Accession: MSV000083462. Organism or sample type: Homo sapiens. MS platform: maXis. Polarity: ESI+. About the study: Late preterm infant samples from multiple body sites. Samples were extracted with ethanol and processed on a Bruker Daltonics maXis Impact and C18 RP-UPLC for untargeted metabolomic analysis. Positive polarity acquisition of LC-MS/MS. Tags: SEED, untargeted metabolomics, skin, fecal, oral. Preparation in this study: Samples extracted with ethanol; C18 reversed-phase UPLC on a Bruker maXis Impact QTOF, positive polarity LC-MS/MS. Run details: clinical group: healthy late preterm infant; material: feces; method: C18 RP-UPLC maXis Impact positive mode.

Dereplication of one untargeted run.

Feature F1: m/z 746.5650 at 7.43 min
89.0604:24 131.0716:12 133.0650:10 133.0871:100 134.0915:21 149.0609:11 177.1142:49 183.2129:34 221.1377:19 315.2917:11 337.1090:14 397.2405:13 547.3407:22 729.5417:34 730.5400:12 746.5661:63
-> Composition C37H80NO13+; not identified further. Class: Organooxygen compounds. (p = 0.95).
Peak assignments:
- 89.0604 C4H9O2+
- 131.0716 C6H11O3+
- 133.0650 C9H9O+
- 133.0871 C6H13O3+
- 149.0609 C9H9O2+
- 183.2129 C13H27+
- 221.1377 C10H21O5+
- 315.2917 C19H39O3+
- 397.2405 C25H33O4+
- 729.5417 C37H77O13+ (NH3 lost)
- 746.5661 precursor

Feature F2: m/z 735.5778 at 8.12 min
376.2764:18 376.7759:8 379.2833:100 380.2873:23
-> Composition C42H80NaO8+; not identified further. Class: Glycerolipids. (p = 0.95)

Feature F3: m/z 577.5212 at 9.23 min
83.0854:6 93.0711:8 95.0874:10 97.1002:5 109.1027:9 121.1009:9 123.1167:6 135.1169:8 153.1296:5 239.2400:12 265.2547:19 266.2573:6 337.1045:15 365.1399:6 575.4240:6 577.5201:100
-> Best ion formula, uncertain: C37H69O4+.
Peak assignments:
- 83.0854 C6H11+
- 93.0711 C7H9+
- 97.1002 C7H13+
- 109.1027 C8H13+
- 121.1009 C9H13+
- 123.1167 C9H15+
- 135.1169 C10H15+
- 265.2547 C18H33O+
- 577.5201 precursor

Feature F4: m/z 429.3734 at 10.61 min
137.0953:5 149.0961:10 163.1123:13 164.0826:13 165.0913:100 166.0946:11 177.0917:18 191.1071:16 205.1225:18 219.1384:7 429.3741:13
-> Composition C29H49O2+; not identified further. Class: Prenol lipids. (p = 0.99).
Peak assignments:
- 137.0953 C9H13O+
- 149.0961 C10H13O+
- 163.1123 C11H15O+
- 165.0913 C10H13O2+
- 177.0917 C11H13O2+
- 191.1071 C12H15O2+
- 205.1225 C13H17O2+
- 219.1384 C14H19O2+
- 429.3741 precursor
Possible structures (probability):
- Cc1c(C)c2c(c(C)c1O)C=CC(C)(CCCC(C)CCCC(C)CCCC(C)C)O2 as [M+H]+ 12%
- Tocopherylquinone, CC1=C(C)C(=O)C(CCC(C)(O)CCCC(C)CCCC(C)CCCC(C)C)=C(C)C1=O as [M+H-H2O]+ 9%
- Cc1c(C)c2c(c(C)c1O)CCC(C)(CCCC(C)CCCC(C)CCCC(C)(C)O)O2 as [M+H-H2O]+ 4%
- 13-hydroxy-alpha-tocopherol, Cc1c(C)c2c(c(C)c1O)CCC(C)(CCCC(C)CCCC(C)CCCC(C)CO)O2 as [M+H-H2O]+ 3%
- not listed 72%

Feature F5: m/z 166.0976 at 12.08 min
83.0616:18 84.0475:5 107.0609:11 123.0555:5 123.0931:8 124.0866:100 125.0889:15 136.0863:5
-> Ion C8H12N3O+, likely [M+H]+ of C8H11N3O; structure open. (p = 0.98).
Peak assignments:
- 83.0616 C4H7N2+ (C4H5NO lost)
- 107.0609 C6H7N2+ (C2H5NO lost)
- 123.0555 C6H7N2O+ (C2H5N lost)
- 123.0931 C7H11N2+ (HNCO lost)
- 124.0866 C6H10N3+ (C2H2O lost)
- 136.0863 C7H10N3+ (CH2O lost)

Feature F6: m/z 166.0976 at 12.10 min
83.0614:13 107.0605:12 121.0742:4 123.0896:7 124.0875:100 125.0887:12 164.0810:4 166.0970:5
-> Ion C8H12N3O+, likely [M+H]+ of C8H11N3O; structure open. (p = 0.98).
Peak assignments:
- 83.0614 C4H7N2+ (C4H5NO lost)
- 107.0605 C6H7N2+ (C2H5NO lost)
- 124.0875 C6H10N3+ (C2H2O lost)
- 166.0970 precursor
